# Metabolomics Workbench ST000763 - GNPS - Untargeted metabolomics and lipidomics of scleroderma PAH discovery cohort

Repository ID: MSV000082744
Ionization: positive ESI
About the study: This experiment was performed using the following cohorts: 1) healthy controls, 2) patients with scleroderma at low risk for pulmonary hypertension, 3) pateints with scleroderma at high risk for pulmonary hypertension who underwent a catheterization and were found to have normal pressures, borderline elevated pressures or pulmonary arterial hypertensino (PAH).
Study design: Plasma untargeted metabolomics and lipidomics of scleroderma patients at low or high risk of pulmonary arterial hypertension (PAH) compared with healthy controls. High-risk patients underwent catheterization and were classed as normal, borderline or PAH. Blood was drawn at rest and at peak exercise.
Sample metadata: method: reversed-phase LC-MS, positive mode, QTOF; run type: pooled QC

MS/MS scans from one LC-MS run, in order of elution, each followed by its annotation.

{"id": "F1", "precursor_charge": "1+", "precursor": 695.4737, "rt_seconds": 240, "moz": [59.0621,219.1734,269.0977,460.2814,489.1840,579.5440,580.5347,635.3242,635.3810,678.4237,678.4496,695.4799], "rel": [4,65,3,5,8,5,100,4,5,3,25,32], "assignment": ["","C15H23O+","","C25H43KNO4+","","","","","","","C40H65KNO5+ loss of NH3","precursor"]}
ID: Ion C40H68KN2O5+; neutral C40H68N2O5, RDBE 8; structure open.

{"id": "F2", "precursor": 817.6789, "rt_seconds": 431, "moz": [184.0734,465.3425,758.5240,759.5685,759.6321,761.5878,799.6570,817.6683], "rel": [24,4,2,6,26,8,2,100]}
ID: No annotation.

{"id": "F3", "precursor_charge": "1+", "precursor": 548.5375, "rt_seconds": 445, "moz": [224.2298,236.2372,252.2743,254.2398,254.2587,264.2703,395.0990,419.3472,518.5421,530.5287,548.5416], "rel": [5,23,3,4,1,28,2,3,3,7,100], "assignment": ["","C16H30N+","","","","C18H34N+","","","","C36H68NO+ loss of H2O","precursor"]}
ID: Level 3: Cer 36:1;O2 | C36H71NO3 | [M+H-H2O]+.

{"id": "F4", "precursor_charge": "1+", "precursor": 972.7359, "rt_seconds": 459, "moz": [264.2678,264.2819,600.5861,612.6011,630.5798,630.6176,630.6446,648.6188,648.6450,792.6673,912.6207,912.7157,954.6886,954.7230,954.7808,972.7285], "rel": [8,2,2,19,2,45,3,11,6,6,9,5,19,42,7,100], "assignment": ["C18H34N+","","","","","C42H80NO2+","","","","","","C52H98NO11+ loss of C2H4O2","","C54H100NO12+ loss of H2O","","precursor"]}
ID: Level 4: C54H101NO13 | [M+H]+.

{"id": "F5", "precursor_charge": "1+", "precursor": 771.6349, "rt_seconds": 467, "moz": [184.0735,264.2686,612.6052,630.5552,630.6167,710.5797,728.5263,753.6280], "rel": [15,6,30,4,100,5,4,16], "assignment": ["C5H15NO4P+","C18H34N+","","","C42H80NO2+","","","C44H86N2O5P+ loss of H2O"]}
ID: Composition C44H88N2O6P+; not identified further. Class: Organic phosphoric acids and derivatives. (p = 0.99)

{"id": "F6", "precursor_charge": "1+", "precursor": 798.6793, "rt_seconds": 487, "moz": [250.2531,264.2681,600.6025,618.6172,636.6291,739.5630,780.6690,798.6724], "rel": [6,17,14,44,6,4,100,64], "assignment": ["C17H32N+","C18H34N+","","C41H80NO2+","","","C47H90NO7+ loss of H2O",""]}
ID: C47H91NO8, [M+H]+: HexCer 41:1;O2 or an isomer (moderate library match). (hexosylceramide)

{"id": "F7", "precursor_charge": "1+", "precursor": 644.6307, "rt_seconds": 516, "moz": [133.0880,221.1382,252.2672,262.2576,264.2686,266.2831,278.2830,282.2839,296.2911,459.2694,459.2890,525.2227,614.6051,626.6246,644.6335], "rel": [1,1,2,1,15,1,8,2,1,2,2,2,1,6,100], "assignment": ["","","","","C18H34N+","C18H36N+","C19H36N+","","","","","","","C43H80NO+ loss of H2O","precursor"]}
ID: Composition C43H82NO2+; not identified further. Class: Sphingolipids. (p = 0.99)

{"id": "F8", "precursor_charge": "1+", "precursor": 732.6116, "rt_seconds": 520, "moz": [97.0783,177.1066,184.0718,185.0779,243.2119,261.2300,339.2886,359.2958,361.3279,409.3318,411.3465,433.3147,433.3338,435.3433,437.3662,461.3716,463.3690,515.4012,521.4615,545.4895,547.3470,547.4772,573.4811,573.5092,599.4797,599.5078,632.6059,632.6325,633.6284,633.6669,645.4501,672.6126,697.5842,697.6724,715.5812,732.6070], "rel": [1,1,15,1,1,2,3,2,1,1,2,1,6,10,9,3,1,1,4,1,3,2,9,1,1,7,1,2,8,1,1,3,7,1,8,100], "assignment": ["","","","","C18H27+","","C21H39O3+","C24H39O2+","","C25H45O4+","C25H47O4+","","C27H45O4+","","","","","","","","","","","C34H69O6+","","","","C42H82NO2+ loss of C3O4","","","","","","","","precursor"]}
ID: Level 4: C45H82NO6+.

{"id": "F9", "precursor_charge": "1+", "precursor": 884.7316, "rt_seconds": 572, "moz": [100.1131,549.4878,573.4855,575.5012,611.4680,625.5160,849.6896,867.6976,884.7397], "rel": [2,2,19,40,2,4,1,12,100], "assignment": ["","C35H65O4+","C37H65O4+","C37H67O4+","C39H63O5+","","","","precursor"]}
ID: Composition C55H98NO7+; not identified further. Class: Glycerolipids. (p = 0.99)

{"id": "F10", "precursor_charge": "1+", "precursor": 884.7668, "rt_seconds": 609, "moz": [261.2168,262.2537,264.2667,269.2272,287.2351,313.2710,327.2848,337.2750,339.2875,537.4869,549.4758,561.4856,563.4987,575.5010,579.8223,580.8260,584.5727,585.4845,586.5931,587.4998,589.5123,591.5286,597.4838,599.4999,601.5114,603.5339,611.5006,612.6105,612.8789,613.5190,625.5163,639.5385,849.7242,866.8240,867.7342,884.7648], "rel": [1,1,1,1,1,1,1,1,1,1,1,2,12,4,1,2,1,6,1,7,11,1,6,4,2,1,3,1,1,2,3,1,1,15,10,100], "assignment": ["","C18H32N+","","C20H29+","","","","C21H37O3+","","C34H65O4+","","C36H65O4+","","C37H67O4+","","","","","C40H76NO+","","","","","","","C39H71O4+","C40H67O4+","C42H78NO+","","C40H69O4+","C41H69O4+","","","","","precursor"]}
ID: Precursor ion composition C56H102NO6+; no structure assigned.

{"id": "F11", "precursor_charge": "1+", "precursor": 986.9020, "rt_seconds": 681, "moz": [100.1121,261.2216,573.4952,575.5002,577.5239,601.5183,603.5294,629.5541,663.6261,685.6113,687.6264,689.6410,691.6519,713.6389,715.6476,969.8762,986.9062], "rel": [1,1,1,2,1,11,3,1,1,2,13,12,2,3,1,2,100], "assignment": ["","","","","","C39H69O4+","","C41H73O4+","C43H83O4+","C45H81O4+","C45H83O4+","C45H85O4+","","","","","precursor"]}
ID: Tentative composition C63H120NO6+.

{"id": "F12", "precursor_charge": "1+", "precursor": 918.8807, "rt_seconds": 684, "moz": [369.3497,575.5027,577.5164,603.5336,617.5848,619.5998,621.6152,645.6157,647.6316,673.6482,901.8539,918.8735], "rel": [2,6,4,6,4,70,19,53,14,5,12,100], "assignment": ["","","C37H69O4+","","C41H77O3+","C41H79O3+","C41H81O3+","C43H81O3+","","","",""]}
ID: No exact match. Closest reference: TG 56:2 ([M+NH4]+ 932.8641), shifted by -13.9793 (+H2 -O). So [M+NH4]+ of C59H112O5. Suggests a carbonyl reduced to CH2. The scaffold is a hypothesis.
